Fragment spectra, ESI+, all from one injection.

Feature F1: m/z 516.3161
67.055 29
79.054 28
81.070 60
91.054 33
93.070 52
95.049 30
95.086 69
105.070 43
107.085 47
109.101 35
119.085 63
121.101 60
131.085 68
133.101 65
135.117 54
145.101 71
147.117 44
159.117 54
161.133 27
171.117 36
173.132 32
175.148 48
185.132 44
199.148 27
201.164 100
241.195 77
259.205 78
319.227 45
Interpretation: C26H46NO9+; most likely C26H42O9 as [M+NH4]+. No structure assigned. (p = 0.96). RT 6.0 min.
Fragment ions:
319.227: C20H31O3+
259.205: C18H27O+
241.195: C18H25+
201.164: C15H21+
199.148: C15H19+
185.132: C14H17+
175.148: C13H19+
173.132: C13H17+
171.117: C13H15+
161.133: C12H17+
159.117: C12H15+
147.117: C11H15+
145.101: C11H13+
135.117: C10H15+
131.085: C10H11+
121.101: C9H13+
119.085: C9H11+
109.101: C8H13+
107.085: C8H11+
105.070: C8H9+
95.086: C7H11+
95.049: C6H7O+
93.070: C7H9+
91.054: C7H7+
81.070: C6H9+
79.054: C6H7+
67.055: C5H7+

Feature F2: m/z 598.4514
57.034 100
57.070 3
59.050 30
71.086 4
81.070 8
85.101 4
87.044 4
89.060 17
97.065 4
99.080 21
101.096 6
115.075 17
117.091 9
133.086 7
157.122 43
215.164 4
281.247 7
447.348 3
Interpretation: C30H64NO10+; most likely C30H60O10 as [M+NH4]+. No structure assigned. Likely class: Organooxygen compounds. (p = 0.93). RT 6.2 min.
Fragment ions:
281.247: C18H33O2+
157.122: C9H17O2+
117.091: C6H13O2+
115.075: C6H11O2+
101.096: C6H13O+
99.080: C6H11O+
89.060: C4H9O2+
81.070: C6H9+
59.050: C3H7O+
57.034: C3H5O+
Structure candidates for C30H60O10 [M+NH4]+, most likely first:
C=CCOCC(C)OCC(C)OCC(C)OCC(C)OCC(C)OCC(C)OCC(C)OCC(C)OCC(C)O (in silico) (18%)
C=CCOC(C)COC(C)COC(C)COC(C)COC(C)COC(C)COC(C)COC(C)COC(C)CO (in silico) (5%)
something else (77%)

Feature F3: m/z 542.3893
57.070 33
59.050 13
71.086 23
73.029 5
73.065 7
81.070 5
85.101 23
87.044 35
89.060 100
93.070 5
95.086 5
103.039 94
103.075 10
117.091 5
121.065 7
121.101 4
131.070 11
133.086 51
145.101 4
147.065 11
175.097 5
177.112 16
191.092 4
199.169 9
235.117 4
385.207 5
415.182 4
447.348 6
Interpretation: C26H56NO10+; most likely C26H52O10 as [M+NH4]+. No structure assigned. Likely class: Carboxylic acids and derivatives. (p = 0.96). RT 6.2 min.
Fragment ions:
385.207: C16H33O10+
199.169: C12H23O2+
177.112: C8H17O4+
175.097: C8H15O4+
147.065: C6H11O4+
131.070: C6H11O3+
121.065: C8H9O+
117.091: C6H13O2+
103.075: C5H11O2+
103.039: C4H7O3+
95.086: C7H11+
93.070: C7H9+
89.060: C4H9O2+
87.044: C4H7O2+
85.101: C6H13+
81.070: C6H9+
73.065: C4H9O+
73.029: C3H5O2+
71.086: C5H11+
59.050: C3H7O+
57.070: C4H9+
Structure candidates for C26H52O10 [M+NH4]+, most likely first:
CCCCCCCCCCOCCOCCOCCOCCOCCOCCOCCOCC(=O)O (50%)
CCCCCCOCCOCCOCCOCCOCCOCCOCCOCC(=O)OC(C)(C)C (18%)
something else (32%)

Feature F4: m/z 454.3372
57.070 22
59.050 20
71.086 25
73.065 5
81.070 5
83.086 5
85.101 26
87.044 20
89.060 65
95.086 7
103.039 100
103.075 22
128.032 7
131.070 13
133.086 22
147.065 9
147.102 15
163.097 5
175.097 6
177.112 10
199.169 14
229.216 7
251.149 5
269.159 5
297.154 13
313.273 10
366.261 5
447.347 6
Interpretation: C22H48NO8+; most likely C22H44O8 as [M+NH4]+. No structure assigned. Likely class: Carboxylic acids and derivatives. (p = 0.96). RT 6.2 min.
Fragment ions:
313.273: C19H37O3+
297.154: C12H25O8+
269.159: C11H25O7+
251.149: C11H23O6+
229.216: C14H29O2+
199.169: C12H23O2+
177.112: C8H17O4+
175.097: C8H15O4+
163.097: C7H15O4+
147.102: C7H15O3+
147.065: C6H11O4+
131.070: C6H11O3+
103.075: C5H11O2+
103.039: C4H7O3+
95.086: C7H11+
89.060: C4H9O2+
87.044: C4H7O2+
85.101: C6H13+
83.086: C6H11+
81.070: C6H9+
73.065: C4H9O+
71.086: C5H11+
59.050: C3H7O+
57.070: C4H9+
Structure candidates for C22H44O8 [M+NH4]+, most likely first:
CCCCCCCCCCOCCOCCOCCOCCOCCOCC(=O)O (24%)
something else (76%)

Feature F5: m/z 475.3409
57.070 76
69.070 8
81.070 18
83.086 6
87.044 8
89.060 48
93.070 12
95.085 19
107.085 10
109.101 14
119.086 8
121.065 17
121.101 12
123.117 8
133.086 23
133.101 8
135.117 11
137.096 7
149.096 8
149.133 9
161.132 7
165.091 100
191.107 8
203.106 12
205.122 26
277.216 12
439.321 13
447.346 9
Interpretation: Ion formula C29H47O5+; adduct and structure open. Another ion of the same compound would help confirm this. (p = 0.95). RT 6.3 min.
Fragment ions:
447.346: C28H47O4+
439.321: C29H43O3+
277.216: C18H29O2+
205.122: C13H17O2+
203.106: C13H15O2+
191.107: C12H15O2+
165.091: C10H13O2+
161.132: C12H17+
149.133: C11H17+
149.096: C10H13O+
137.096: C9H13O+
135.117: C10H15+
123.117: C9H15+
121.101: C9H13+
121.065: C8H9O+
119.086: C9H11+
109.101: C8H13+
107.085: C8H11+
95.085: C7H11+
93.070: C7H9+
87.044: C4H7O2+
83.086: C6H11+
81.070: C6H9+
69.070: C5H9+
57.070: C4H9+

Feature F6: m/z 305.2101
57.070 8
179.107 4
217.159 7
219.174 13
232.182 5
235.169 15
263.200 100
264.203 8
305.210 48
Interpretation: Ion formula C19H29O3+; adduct and structure open. (p = 1.00). RT 6.3 min.
Fragment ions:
305.210: C19H29O3+ (precursor)
263.200: C17H27O2+
235.169: C15H23O2+
219.174: C15H23O+
217.159: C15H21O+
57.070: C4H9+
Structure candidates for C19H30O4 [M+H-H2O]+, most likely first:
CCOC(=O)CC(O)c1cc(C(C)(C)C)c(O)c(C(C)(C)C)c1 (in silico) (13%)
something else (87%)

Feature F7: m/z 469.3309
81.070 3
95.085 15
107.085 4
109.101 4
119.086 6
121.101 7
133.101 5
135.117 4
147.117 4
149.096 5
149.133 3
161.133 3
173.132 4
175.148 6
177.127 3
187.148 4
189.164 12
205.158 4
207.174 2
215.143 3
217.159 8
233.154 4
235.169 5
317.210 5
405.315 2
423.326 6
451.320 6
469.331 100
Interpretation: Ion formula C30H45O4+; adduct and structure open. Likely class: Prenol lipids. (p = 1.00). RT 6.9 min.
Fragment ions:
469.331: C30H45O4+ (precursor)
451.320: C30H43O3+
423.326: C29H43O2+
405.315: C29H41O+
317.210: C20H29O3+
235.169: C15H23O2+
233.154: C15H21O2+
217.159: C15H21O+
215.143: C15H19O+
207.174: C14H23O+
205.158: C14H21O+
189.164: C14H21+
187.148: C14H19+
177.127: C12H17O+
175.148: C13H19+
173.132: C13H17+
161.133: C12H17+
149.133: C11H17+
149.096: C10H13O+
147.117: C11H15+
135.117: C10H15+
121.101: C9H13+
119.086: C9H11+
109.101: C8H13+
107.085: C8H11+
95.085: C7H11+
81.070: C6H9+

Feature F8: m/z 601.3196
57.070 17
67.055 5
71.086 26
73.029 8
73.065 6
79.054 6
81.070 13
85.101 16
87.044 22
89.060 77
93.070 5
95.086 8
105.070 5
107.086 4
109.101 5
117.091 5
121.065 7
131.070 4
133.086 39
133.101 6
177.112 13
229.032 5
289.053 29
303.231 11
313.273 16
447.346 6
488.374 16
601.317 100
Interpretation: C28H50NaO12+; most likely C28H50O12 as [M+Na]+. No structure assigned. Another ion of the same compound would help confirm this. (p = 0.93). RT 7.0 min.
Fragment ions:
601.317: C28H50NaO12+ (precursor)
313.273: C19H37O3+
289.053: C9H14NaO9+
229.032: C7H10NaO7+
177.112: C8H17O4+
131.070: C6H11O3+
121.065: C8H9O+
117.091: C6H13O2+
109.101: C8H13+
107.086: C8H11+
105.070: C8H9+
95.086: C7H11+
93.070: C7H9+
89.060: C4H9O2+
87.044: C4H7O2+
85.101: C6H13+
81.070: C6H9+
79.054: C6H7+
73.065: C4H9O+
73.029: C3H5O2+
71.086: C5H11+
67.055: C5H7+
57.070: C4H9+

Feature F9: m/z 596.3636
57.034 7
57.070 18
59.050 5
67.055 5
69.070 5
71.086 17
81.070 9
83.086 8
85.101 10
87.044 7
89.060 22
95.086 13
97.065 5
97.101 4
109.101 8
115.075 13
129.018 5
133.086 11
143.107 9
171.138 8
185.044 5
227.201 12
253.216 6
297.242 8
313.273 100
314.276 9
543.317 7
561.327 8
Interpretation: C28H54NO12+; most likely C28H50O12 as [M+NH4]+. No structure assigned. (p = 0.97). RT 7.0 min.
Fragment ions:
561.327: C28H49O11+
543.317: C28H47O10+
313.273: C19H37O3+
297.242: C18H33O3+
253.216: C16H29O2+
227.201: C14H27O2+
185.044: C8H9O5+
171.138: C10H19O2+
143.107: C8H15O2+
129.018: C5H5O4+
115.075: C6H11O2+
109.101: C8H13+
97.101: C7H13+
97.065: C6H9O+
95.086: C7H11+
89.060: C4H9O2+
87.044: C4H7O2+
85.101: C6H13+
83.086: C6H11+
81.070: C6H9+
71.086: C5H11+
69.070: C5H9+
67.055: C5H7+
59.050: C3H7O+
57.070: C4H9+
57.034: C3H5O+

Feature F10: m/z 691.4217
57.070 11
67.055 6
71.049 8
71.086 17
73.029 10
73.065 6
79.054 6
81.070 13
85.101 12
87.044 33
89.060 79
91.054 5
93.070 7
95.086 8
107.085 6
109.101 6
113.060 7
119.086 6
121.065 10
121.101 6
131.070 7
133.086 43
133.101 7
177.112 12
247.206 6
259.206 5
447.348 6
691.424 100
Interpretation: C33H64NaO13+; most likely C33H64O13 as [M+Na]+. No structure assigned. Likely class: Carboxylic acids and derivatives. Another ion of the same compound would help confirm this. (p = 0.92). RT 7.1 min.
Fragment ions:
691.424: C33H64NaO13+ (precursor)
259.206: C18H27O+
247.206: C17H27O+
177.112: C8H17O4+
131.070: C6H11O3+
121.101: C9H13+
121.065: C8H9O+
119.086: C9H11+
113.060: C6H9O2+
109.101: C8H13+
107.085: C8H11+
95.086: C7H11+
93.070: C7H9+
91.054: C7H7+
89.060: C4H9O2+
87.044: C4H7O2+
85.101: C6H13+
81.070: C6H9+
79.054: C6H7+
73.065: C4H9O+
73.029: C3H5O2+
71.086: C5H11+
71.049: C4H7O+
67.055: C5H7+
57.070: C4H9+

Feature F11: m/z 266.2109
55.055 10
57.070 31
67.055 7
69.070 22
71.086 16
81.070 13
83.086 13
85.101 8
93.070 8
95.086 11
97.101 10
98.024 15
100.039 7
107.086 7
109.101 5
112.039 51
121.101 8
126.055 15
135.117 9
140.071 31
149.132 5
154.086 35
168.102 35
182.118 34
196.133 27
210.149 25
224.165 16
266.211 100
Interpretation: Ion formula C16H28NO2+; adduct and structure open. (p = 0.98). RT 7.1 min.
Fragment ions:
266.211: C16H28NO2+ (precursor)
224.165: C13H22NO2+
210.149: C12H20NO2+
196.133: C11H18NO2+
182.118: C10H16NO2+
168.102: C9H14NO2+
154.086: C8H12NO2+
149.132: C11H17+
140.071: C7H10NO2+
135.117: C10H15+
126.055: C6H8NO2+
121.101: C9H13+
112.039: C5H6NO2+
109.101: C8H13+
107.086: C8H11+
100.039: C4H6NO2+
98.024: C4H4NO2+
97.101: C7H13+
95.086: C7H11+
93.070: C7H9+
85.101: C6H13+
83.086: C6H11+
81.070: C6H9+
71.086: C5H11+
69.070: C5H9+
67.055: C5H7+
57.070: C4H9+
55.055: C4H7+

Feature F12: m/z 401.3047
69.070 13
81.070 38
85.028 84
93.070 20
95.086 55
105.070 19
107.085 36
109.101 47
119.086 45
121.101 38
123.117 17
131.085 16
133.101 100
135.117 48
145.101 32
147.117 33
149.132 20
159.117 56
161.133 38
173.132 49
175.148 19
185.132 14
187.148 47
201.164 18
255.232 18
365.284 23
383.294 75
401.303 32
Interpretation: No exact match. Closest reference: ChenoDeoxyCholic acid, CC(CCC(=O)O)C1CCC2C3C(O)CC4CC(O)CCC4(C)C3CCC12C ([M+H-H2O]+ 375.2894), shifted by +26.0157 (+C2H2). 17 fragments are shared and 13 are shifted. Ion formula C26H41O3+. Treat the relationship as a lead only. RT 7.2 min.
Fragment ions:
401.303: C26H41O3+ (precursor)
383.294: C26H39O2+
365.284: C26H37O+
201.164: C15H21+
187.148: C14H19+
185.132: C14H17+
175.148: C13H19+
173.132: C13H17+
161.133: C12H17+
159.117: C12H15+
149.132: C11H17+
147.117: C11H15+
145.101: C11H13+
135.117: C10H15+
131.085: C10H11+
123.117: C9H15+
121.101: C9H13+
119.086: C9H11+
109.101: C8H13+
107.085: C8H11+
105.070: C8H9+
95.086: C7H11+
93.070: C7H9+
81.070: C6H9+
69.070: C5H9+

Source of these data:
Organism or sample type: Homo sapiens
Acquired on: Q Exactive
Study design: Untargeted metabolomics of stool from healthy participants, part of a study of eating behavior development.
Material: stool
Method: C18 RP-UHPLC, Q Exactive, positive mode
Extract: ethanol-water (9:1)
Clinical group: healthy
Data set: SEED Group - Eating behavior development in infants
Keywords: Metabolomics
